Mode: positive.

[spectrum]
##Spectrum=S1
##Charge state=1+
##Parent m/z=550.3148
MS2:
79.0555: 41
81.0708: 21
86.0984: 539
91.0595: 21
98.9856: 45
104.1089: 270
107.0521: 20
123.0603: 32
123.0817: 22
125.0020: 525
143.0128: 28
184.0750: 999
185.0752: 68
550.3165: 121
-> Composition C26H49NO9P+; not identified further. Likely class: Glycerophospholipids. Retention 2.9 min.
Annotated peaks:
550.3165 = precursor
184.0750 = C5H15NO4P+
125.0020 = C2H6O4P+
104.1089 = C5H14NO+
98.9856 = H4O4P+
86.0984 = C5H12N+
79.0555 = C6H7+

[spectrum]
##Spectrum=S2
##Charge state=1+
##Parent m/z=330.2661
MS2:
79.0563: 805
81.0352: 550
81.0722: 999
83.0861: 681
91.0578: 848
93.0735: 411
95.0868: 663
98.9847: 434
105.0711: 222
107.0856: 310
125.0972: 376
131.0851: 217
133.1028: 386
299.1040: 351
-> Likely formula C18H32O4 ([M+NH4]+, ion C18H36NO4+). Retention 3.2 min.
Annotated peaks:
133.1028 = C10H13+
131.0851 = C10H11+
125.0972 = C8H13O+
107.0856 = C8H11+
105.0711 = C8H9+
95.0868 = C7H11+
83.0861 = C6H11+
81.0722 = C6H9+
81.0352 = C5H5O+
79.0563 = C6H7+

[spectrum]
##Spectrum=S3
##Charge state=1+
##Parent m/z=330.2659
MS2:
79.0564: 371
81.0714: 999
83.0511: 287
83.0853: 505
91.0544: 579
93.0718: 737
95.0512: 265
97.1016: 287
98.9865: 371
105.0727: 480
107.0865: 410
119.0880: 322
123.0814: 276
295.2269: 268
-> Likely formula C18H32O4 ([M+NH4]+, ion C18H36NO4+). Retention 3.2 min.
Annotated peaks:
295.2269 = C18H31O3+ (loss of H2O + NH3)
123.0814 = C8H11O+
119.0880 = C9H11+
107.0865 = C8H11+
105.0727 = C8H9+
97.1016 = C7H13+
95.0512 = C6H7O+
93.0718 = C7H9+
91.0544 = C7H7+
83.0853 = C6H11+
83.0511 = C5H7O+
81.0714 = C6H9+
79.0564 = C6H7+

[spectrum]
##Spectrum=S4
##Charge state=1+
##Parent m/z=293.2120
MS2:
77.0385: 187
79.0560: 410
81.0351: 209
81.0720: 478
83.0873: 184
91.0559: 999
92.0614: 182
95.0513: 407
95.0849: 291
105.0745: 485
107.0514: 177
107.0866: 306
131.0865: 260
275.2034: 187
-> Composition C18H29O3+; not identified further. Retention 3.1 min.
Annotated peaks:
275.2034 = C18H27O2+ (loss of H2O)
131.0865 = C10H11+
107.0866 = C8H11+
107.0514 = C7H7O+
95.0849 = C7H11+
95.0513 = C6H7O+
91.0559 = C7H7+
83.0873 = C6H11+
81.0720 = C6H9+
81.0351 = C5H5O+
79.0560 = C6H7+
77.0385 = C6H5+

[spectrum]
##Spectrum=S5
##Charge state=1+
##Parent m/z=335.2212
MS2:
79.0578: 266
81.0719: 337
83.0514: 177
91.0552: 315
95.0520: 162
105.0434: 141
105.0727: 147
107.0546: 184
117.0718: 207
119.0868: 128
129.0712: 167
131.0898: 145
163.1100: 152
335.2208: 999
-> Likely formula C18H32O4 ([M+Na]+, ion C18H32NaO4+). Another ion of the same compound would help confirm this. Retention 3.2 min.
Annotated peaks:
335.2208 = precursor
163.1100 = C9H16NaO+
129.0712 = C10H9+
119.0868 = C9H11+
117.0718 = C9H9+
105.0727 = C8H9+
95.0520 = C6H7O+
91.0552 = C7H7+
83.0514 = C5H7O+
81.0719 = C6H9+

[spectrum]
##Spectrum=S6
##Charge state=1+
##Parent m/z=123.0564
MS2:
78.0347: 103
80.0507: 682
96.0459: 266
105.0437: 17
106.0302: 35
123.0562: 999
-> Nicotinamide, NC(=O)c1cccnc1; C6H6N2O, [M+H]+. No standard was run. Likely class: Pyridines and derivatives. Retention 2.1 min.
Annotated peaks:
123.0562 = precursor
106.0302 = C6H4NO+ (loss of NH3)
96.0459 = C5H6NO+ (loss of HCN)
80.0507 = C5H6N+ (loss of HNCO)
78.0347 = C5H4N+ (loss of CH3NO)
Chance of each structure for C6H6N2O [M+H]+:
Nicotinamide, NC(=O)c1cccnc1 91%
none of these 9%

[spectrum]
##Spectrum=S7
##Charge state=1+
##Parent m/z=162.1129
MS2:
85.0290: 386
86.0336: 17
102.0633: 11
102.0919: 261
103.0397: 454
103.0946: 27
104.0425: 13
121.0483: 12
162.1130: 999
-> Composition C7H16NO3+; not identified further. Likely class: Organonitrogen compounds. Retention 0.3 min.
Annotated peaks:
162.1130 = precursor
103.0397 = C4H7O3+ (loss of C3H9N)
102.0919 = C5H12NO+ (loss of C2H4O2)
85.0290 = C4H5O2+ (loss of C3H11NO)

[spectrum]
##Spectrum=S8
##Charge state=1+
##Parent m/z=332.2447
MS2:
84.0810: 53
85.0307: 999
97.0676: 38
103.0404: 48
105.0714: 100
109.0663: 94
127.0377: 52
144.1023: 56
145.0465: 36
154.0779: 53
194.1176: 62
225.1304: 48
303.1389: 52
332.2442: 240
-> Composition C17H34NO5+; not identified further. Likely class: Fatty Acyls. Retention 2.6 min.
Annotated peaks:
332.2442 = precursor
144.1023 = C7H14NO2+
109.0663 = C7H9O+
105.0714 = C8H9+
103.0404 = C4H7O3+
85.0307 = C4H5O2+
84.0810 = C5H10N+

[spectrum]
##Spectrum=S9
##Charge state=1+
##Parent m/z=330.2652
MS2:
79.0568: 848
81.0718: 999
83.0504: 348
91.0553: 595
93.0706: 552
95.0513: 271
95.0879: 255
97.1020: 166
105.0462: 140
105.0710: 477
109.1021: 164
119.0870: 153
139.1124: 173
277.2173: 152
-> Likely formula C18H32O4 ([M+NH4]+, ion C18H36NO4+). Retention 3.2 min.
Annotated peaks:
277.2173 = C18H29O2+ (loss of 2 H2O + NH3)
139.1124 = C9H15O+
119.0870 = C9H11+
109.1021 = C8H13+
105.0710 = C8H9+
97.1020 = C7H13+
95.0879 = C7H11+
95.0513 = C6H7O+
93.0706 = C7H9+
91.0553 = C7H7+
83.0504 = C5H7O+
81.0718 = C6H9+
79.0568 = C6H7+

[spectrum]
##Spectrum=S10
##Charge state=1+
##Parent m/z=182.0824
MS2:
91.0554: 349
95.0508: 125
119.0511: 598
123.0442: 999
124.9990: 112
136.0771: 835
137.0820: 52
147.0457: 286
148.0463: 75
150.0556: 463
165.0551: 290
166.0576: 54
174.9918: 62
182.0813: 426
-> Composition C9H12NO3+; not identified further. Likely class: Carboxylic acids and derivatives. Retention 0.5 min.
Annotated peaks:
182.0813 = precursor
165.0551 = C9H9O3+ (loss of NH3)
150.0556 = C8H8NO2+ (loss of CH4O)
147.0457 = C9H7O2+ (loss of H2O + NH3)
136.0771 = C8H10NO+ (loss of CH2O2)
123.0442 = C7H7O2+ (loss of C2H5NO)
119.0511 = C8H7O+ (loss of CH5NO2)
95.0508 = C6H7O+ (loss of C3H5NO2)
91.0554 = C7H7+ (loss of C2H5NO3)

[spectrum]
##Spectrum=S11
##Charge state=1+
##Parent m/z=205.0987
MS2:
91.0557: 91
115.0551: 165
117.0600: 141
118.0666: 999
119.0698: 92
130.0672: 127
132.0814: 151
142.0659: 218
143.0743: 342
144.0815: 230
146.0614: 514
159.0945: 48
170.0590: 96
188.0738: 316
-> Composition C11H13N2O2+; not identified further. Likely class: Indoles and derivatives. Retention 1.8 min.
Annotated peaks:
188.0738 = C11H10NO2+ (loss of NH3)
159.0945 = C10H11N2+ (loss of CH2O2)
146.0614 = C9H8NO+ (loss of C2H5NO)
144.0815 = C10H10N+ (loss of CH3NO2)
142.0659 = C10H8N+ (loss of CH5NO2)
132.0814 = C9H10N+ (loss of C2H3NO2)
130.0672 = C9H8N+ (loss of C2H5NO2)
118.0666 = C8H8N+ (loss of C3H5NO2)
115.0551 = C9H7+ (loss of C2H6N2O2)
91.0557 = C7H7+
Chance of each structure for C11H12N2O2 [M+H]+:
Tryptophan, NC(Cc1c[nH]c2ccccc12)C(=O)O 23%
none of these 77%

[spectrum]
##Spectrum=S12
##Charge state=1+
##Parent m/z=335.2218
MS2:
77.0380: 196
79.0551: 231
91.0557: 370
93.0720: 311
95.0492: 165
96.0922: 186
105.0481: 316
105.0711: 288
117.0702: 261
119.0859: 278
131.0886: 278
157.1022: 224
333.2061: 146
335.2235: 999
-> Likely formula C18H32O4 ([M+Na]+, ion C18H32NaO4+). Another ion of the same compound would help confirm this. Retention 3.2 min.
Annotated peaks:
335.2235 = precursor
131.0886 = C10H11+
105.0711 = C8H9+
93.0720 = C7H9+
91.0557 = C7H7+
79.0551 = C6H7+

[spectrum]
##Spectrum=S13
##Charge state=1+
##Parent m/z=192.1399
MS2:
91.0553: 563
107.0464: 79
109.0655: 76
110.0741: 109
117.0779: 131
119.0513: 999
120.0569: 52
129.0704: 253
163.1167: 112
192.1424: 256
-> Composition C12H18NO+; not identified further. Likely class: Benzene and substituted derivatives. Retention 2.9 min.
Annotated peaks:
192.1424 = precursor
129.0704 = C10H9+ (loss of C2H9NO)
119.0513 = C8H7O+ (loss of C4H11N)
109.0655 = C7H9O+ (loss of C5H9N)
91.0553 = C7H7+

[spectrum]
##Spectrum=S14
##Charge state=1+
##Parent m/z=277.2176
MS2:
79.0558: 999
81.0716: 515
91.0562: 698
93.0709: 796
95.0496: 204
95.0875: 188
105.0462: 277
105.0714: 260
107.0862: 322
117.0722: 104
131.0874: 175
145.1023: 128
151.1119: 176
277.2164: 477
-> Composition C18H29O2+; not identified further. Retention 3.2 min.
Annotated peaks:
277.2164 = precursor
151.1119 = C10H15O+
145.1023 = C11H13+
131.0874 = C10H11+
117.0722 = C9H9+
107.0862 = C8H11+
105.0714 = C8H9+
95.0875 = C7H11+
95.0496 = C6H7O+
93.0709 = C7H9+
91.0562 = C7H7+
81.0716 = C6H9+
79.0558 = C6H7+

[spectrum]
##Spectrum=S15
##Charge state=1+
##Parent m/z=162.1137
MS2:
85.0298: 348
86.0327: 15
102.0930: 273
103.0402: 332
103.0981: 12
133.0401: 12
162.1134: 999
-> Composition C7H16NO3+; not identified further. Likely class: Organonitrogen compounds. Retention 0.3 min.
Annotated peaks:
162.1134 = precursor
103.0402 = C4H7O3+ (loss of C3H9N)
102.0930 = C5H12NO+ (loss of C2H4O2)
85.0298 = C4H5O2+ (loss of C3H11NO)

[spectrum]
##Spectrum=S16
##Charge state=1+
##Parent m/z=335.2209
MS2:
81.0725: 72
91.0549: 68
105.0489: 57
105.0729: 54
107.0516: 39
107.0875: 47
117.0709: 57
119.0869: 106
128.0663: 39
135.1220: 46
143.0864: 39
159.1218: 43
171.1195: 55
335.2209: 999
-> Likely formula C18H32O4 ([M+Na]+, ion C18H32NaO4+). Another ion of the same compound would help confirm this. Retention 3.3 min.
Annotated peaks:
335.2209 = precursor
171.1195 = C13H15+
119.0869 = C9H11+
117.0709 = C9H9+
107.0875 = C8H11+
107.0516 = C7H7O+
105.0729 = C8H9+
91.0549 = C7H7+
81.0725 = C6H9+

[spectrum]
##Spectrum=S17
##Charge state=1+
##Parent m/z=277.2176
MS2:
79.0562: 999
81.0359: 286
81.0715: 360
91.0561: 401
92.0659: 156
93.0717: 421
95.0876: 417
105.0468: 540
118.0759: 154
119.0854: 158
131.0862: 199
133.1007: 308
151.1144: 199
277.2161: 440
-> Composition C18H29O2+; not identified further. Retention 3.2 min.
Annotated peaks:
277.2161 = precursor
151.1144 = C10H15O+
133.1007 = C10H13+
131.0862 = C10H11+
119.0854 = C9H11+
95.0876 = C7H11+
93.0717 = C7H9+
91.0561 = C7H7+
81.0715 = C6H9+
81.0359 = C5H5O+
79.0562 = C6H7+

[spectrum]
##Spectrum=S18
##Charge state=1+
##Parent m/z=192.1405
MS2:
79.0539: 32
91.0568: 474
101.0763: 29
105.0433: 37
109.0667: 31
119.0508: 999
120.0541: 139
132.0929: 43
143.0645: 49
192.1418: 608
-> Composition C12H18NO+; not identified further. Likely class: Benzene and substituted derivatives. Retention 2.9 min.
Annotated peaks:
192.1418 = precursor
119.0508 = C8H7O+ (loss of C4H11N)
91.0568 = C7H7+

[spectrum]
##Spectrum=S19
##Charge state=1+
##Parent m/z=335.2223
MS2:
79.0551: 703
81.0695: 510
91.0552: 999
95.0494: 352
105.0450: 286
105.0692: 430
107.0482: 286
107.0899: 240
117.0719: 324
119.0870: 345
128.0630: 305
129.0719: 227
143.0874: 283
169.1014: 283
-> Composition C20H31O4+; not identified further. Retention 3.1 min.
Annotated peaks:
169.1014 = C13H13+
143.0874 = C11H11+
129.0719 = C10H9+
119.0870 = C9H11+
117.0719 = C9H9+
105.0692 = C8H9+
95.0494 = C6H7O+
91.0552 = C7H7+
81.0695 = C6H9+
79.0551 = C6H7+
Chance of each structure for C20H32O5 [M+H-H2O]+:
15-keto Prostaglandin E1, CCCCCC(=O)C=CC1C(O)CC(=O)C1CCCCCCC(=O)O 18%
none of these 82%

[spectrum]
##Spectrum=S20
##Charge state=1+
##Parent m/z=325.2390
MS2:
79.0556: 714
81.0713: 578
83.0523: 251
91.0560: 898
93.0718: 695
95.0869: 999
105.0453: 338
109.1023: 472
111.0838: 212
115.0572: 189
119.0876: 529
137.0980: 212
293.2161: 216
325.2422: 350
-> Composition C19H33O4+; not identified further. Retention 3.2 min.
Annotated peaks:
325.2422 = precursor
293.2161 = C18H29O3+ (loss of CH4O)
137.0980 = C9H13O+
119.0876 = C9H11+
115.0572 = C9H7+
109.1023 = C8H13+
95.0869 = C7H11+
93.0718 = C7H9+
91.0560 = C7H7+
81.0713 = C6H9+
79.0556 = C6H7+

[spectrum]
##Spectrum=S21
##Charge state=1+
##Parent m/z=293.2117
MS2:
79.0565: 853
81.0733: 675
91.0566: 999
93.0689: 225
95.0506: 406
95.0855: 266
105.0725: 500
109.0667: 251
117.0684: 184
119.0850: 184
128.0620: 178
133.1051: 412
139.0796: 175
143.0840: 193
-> Composition C18H29O3+; not identified further. Retention 3.1 min.
Annotated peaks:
119.0850 = C9H11+
109.0667 = C7H9O+
105.0725 = C8H9+
95.0855 = C7H11+
95.0506 = C6H7O+
91.0566 = C7H7+
79.0565 = C6H7+

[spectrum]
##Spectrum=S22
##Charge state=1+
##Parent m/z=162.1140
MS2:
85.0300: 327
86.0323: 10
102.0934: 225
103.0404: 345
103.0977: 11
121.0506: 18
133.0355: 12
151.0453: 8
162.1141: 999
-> Composition C7H16NO3+; not identified further. Likely class: Organonitrogen compounds. Retention 0.3 min.
Annotated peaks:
162.1141 = precursor
103.0404 = C4H7O3+ (loss of C3H9N)
102.0934 = C5H12NO+ (loss of C2H4O2)
85.0300 = C4H5O2+ (loss of C3H11NO)

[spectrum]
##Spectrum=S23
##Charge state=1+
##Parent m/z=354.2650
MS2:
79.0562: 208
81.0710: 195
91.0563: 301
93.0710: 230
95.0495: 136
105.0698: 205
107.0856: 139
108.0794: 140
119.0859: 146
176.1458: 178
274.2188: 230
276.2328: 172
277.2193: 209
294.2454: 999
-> Composition C20H36NO4+; not identified further. Retention 3.1 min.
Annotated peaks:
294.2454 = C18H32NO2+ (loss of C2H4O2)
277.2193 = C18H29O2+ (loss of C2H7NO2)
276.2328 = C18H30NO+ (loss of C2H6O3)
274.2188 = C18H28NO+ (loss of C2H8O3)
176.1458 = C12H18N+
119.0859 = C9H11+
107.0856 = C8H11+
105.0698 = C8H9+
95.0495 = C6H7O+
93.0710 = C7H9+
91.0563 = C7H7+
81.0710 = C6H9+
79.0562 = C6H7+

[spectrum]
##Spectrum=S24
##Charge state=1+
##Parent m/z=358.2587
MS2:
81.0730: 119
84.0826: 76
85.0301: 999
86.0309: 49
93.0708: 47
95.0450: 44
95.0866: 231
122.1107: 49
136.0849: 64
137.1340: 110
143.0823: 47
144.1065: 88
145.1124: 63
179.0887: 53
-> Composition C19H36NO5+; not identified further. Retention 2.7 min.
Annotated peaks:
179.0887 = C14H11+
137.1340 = C10H17+
95.0866 = C7H11+
93.0708 = C7H9+
85.0301 = C4H5O2+
84.0826 = C5H10N+

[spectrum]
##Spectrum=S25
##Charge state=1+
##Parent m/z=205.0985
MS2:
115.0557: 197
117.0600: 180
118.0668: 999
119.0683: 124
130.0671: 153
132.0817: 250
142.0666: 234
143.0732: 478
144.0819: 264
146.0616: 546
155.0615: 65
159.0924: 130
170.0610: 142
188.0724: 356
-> Composition C11H13N2O2+; not identified further. Likely class: Indoles and derivatives. Retention 1.8 min.
Annotated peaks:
188.0724 = C11H10NO2+ (loss of NH3)
170.0610 = C11H8NO+ (loss of H2O + NH3)
159.0924 = C10H11N2+ (loss of CH2O2)
155.0615 = C10H7N2+ (loss of CH6O2)
146.0616 = C9H8NO+ (loss of C2H5NO)
144.0819 = C10H10N+ (loss of CH3NO2)
142.0666 = C10H8N+ (loss of CH5NO2)
132.0817 = C9H10N+ (loss of C2H3NO2)
130.0671 = C9H8N+ (loss of C2H5NO2)
118.0668 = C8H8N+ (loss of C3H5NO2)
115.0557 = C9H7+ (loss of C2H6N2O2)
Chance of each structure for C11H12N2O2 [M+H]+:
Tryptophan, NC(Cc1c[nH]c2ccccc12)C(=O)O 23%
none of these 77%

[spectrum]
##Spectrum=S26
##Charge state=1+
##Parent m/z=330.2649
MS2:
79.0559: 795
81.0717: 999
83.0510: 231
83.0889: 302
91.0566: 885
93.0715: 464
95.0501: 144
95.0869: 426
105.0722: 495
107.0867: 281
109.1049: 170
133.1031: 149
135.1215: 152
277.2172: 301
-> Likely formula C18H32O4 ([M+NH4]+, ion C18H36NO4+). Retention 3.3 min.
Annotated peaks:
277.2172 = C18H29O2+ (loss of 2 H2O + NH3)
133.1031 = C10H13+
107.0867 = C8H11+
105.0722 = C8H9+
95.0869 = C7H11+
95.0501 = C6H7O+
93.0715 = C7H9+
91.0566 = C7H7+
83.0510 = C5H7O+
81.0717 = C6H9+
79.0559 = C6H7+

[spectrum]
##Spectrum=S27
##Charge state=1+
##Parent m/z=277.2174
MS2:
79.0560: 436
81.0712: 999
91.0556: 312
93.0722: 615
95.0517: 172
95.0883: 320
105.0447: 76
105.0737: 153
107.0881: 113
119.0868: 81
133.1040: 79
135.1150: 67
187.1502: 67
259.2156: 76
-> Composition C18H29O2+; not identified further. Retention 3.4 min.
Annotated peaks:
187.1502 = C14H19+ (loss of C4H10O2)
133.1040 = C10H13+
119.0868 = C9H11+
107.0881 = C8H11+
95.0883 = C7H11+
95.0517 = C6H7O+
93.0722 = C7H9+
91.0556 = C7H7+
81.0712 = C6H9+
79.0560 = C6H7+

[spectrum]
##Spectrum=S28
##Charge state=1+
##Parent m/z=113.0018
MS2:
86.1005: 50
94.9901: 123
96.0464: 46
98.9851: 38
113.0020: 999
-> Likely formula CH5O4P ([M+H]+, ion CH6O4P+). Retention 1.2 min.
Annotated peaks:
113.0020 = precursor
98.9851 = H4O4P+ (loss of CH2)
94.9901 = CH4O3P+ (loss of H2O)
Chance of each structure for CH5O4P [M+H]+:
Methyl dihydrogen phosphate, COP(=O)(O)O 37%
(Hydroxymethyl)phosphonic acid, O=P(O)(O)CO 5%
none of these 58%

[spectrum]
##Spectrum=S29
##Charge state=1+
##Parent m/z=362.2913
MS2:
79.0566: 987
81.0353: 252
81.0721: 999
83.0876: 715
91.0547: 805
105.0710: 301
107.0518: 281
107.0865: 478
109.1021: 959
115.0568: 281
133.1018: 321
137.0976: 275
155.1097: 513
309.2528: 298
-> Composition C19H40NO5+; not identified further. Likely class: Fatty Acyls. Retention 3.0 min.
Annotated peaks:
155.1097 = C9H15O2+
137.0976 = C9H13O+
133.1018 = C10H13+
115.0568 = C9H7+
109.1021 = C8H13+
107.0865 = C8H11+
107.0518 = C7H7O+
105.0710 = C8H9+
91.0547 = C7H7+
83.0876 = C6H11+
81.0721 = C6H9+
81.0353 = C5H5O+
79.0566 = C6H7+

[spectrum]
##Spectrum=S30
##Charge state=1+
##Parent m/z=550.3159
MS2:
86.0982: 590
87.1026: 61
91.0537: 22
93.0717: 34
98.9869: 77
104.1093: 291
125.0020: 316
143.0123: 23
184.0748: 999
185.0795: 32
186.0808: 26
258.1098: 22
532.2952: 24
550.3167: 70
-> Composition C26H49NO9P+; not identified further. Likely class: Glycerophospholipids. Retention 2.9 min.
Annotated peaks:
550.3167 = precursor
184.0748 = C5H15NO4P+
125.0020 = C2H6O4P+
104.1093 = C5H14NO+
98.9869 = H4O4P+
86.0982 = C5H12N+

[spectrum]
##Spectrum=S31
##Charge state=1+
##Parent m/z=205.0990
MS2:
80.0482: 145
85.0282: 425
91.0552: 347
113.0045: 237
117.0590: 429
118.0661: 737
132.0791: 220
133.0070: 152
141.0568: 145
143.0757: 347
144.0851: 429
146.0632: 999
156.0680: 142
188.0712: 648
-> Composition C11H13N2O2+; not identified further. Retention 0.7 min.
Annotated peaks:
188.0712 = C11H10NO2+ (loss of NH3)
146.0632 = C9H8NO+ (loss of C2H5NO)
118.0661 = C8H8N+ (loss of C3H5NO2)
91.0552 = C7H7+
85.0282 = C4H5O2+
Chance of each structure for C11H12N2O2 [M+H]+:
Tryptophan, NC(Cc1c[nH]c2ccccc12)C(=O)O 26%
none of these 74%

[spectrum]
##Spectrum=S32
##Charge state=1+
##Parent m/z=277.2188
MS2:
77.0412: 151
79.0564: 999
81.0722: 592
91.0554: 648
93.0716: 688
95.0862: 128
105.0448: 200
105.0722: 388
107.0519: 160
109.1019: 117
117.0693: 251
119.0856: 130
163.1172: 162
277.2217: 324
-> Composition C18H29O2+; not identified further. Retention 3.2 min.
Annotated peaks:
277.2217 = precursor
119.0856 = C9H11+
117.0693 = C9H9+
109.1019 = C8H13+
107.0519 = C7H7O+
105.0722 = C8H9+
95.0862 = C7H11+
93.0716 = C7H9+
91.0554 = C7H7+
81.0722 = C6H9+
79.0564 = C6H7+
77.0412 = C6H5+

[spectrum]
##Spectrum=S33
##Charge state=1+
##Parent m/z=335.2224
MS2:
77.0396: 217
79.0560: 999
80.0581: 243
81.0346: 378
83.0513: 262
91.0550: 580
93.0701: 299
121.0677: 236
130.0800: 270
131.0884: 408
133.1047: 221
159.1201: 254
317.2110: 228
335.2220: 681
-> Composition C20H31O4+; not identified further. Retention 3.1 min.
Annotated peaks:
335.2220 = precursor
317.2110 = C20H29O3+ (loss of H2O)
159.1201 = C12H15+
131.0884 = C10H11+
121.0677 = C8H9O+
93.0701 = C7H9+
91.0550 = C7H7+
83.0513 = C5H7O+
81.0346 = C5H5O+
79.0560 = C6H7+
77.0396 = C6H5+

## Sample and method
Organism: Mus musculus
Mass spectrometer: maXis
Material: heart tissue
Health: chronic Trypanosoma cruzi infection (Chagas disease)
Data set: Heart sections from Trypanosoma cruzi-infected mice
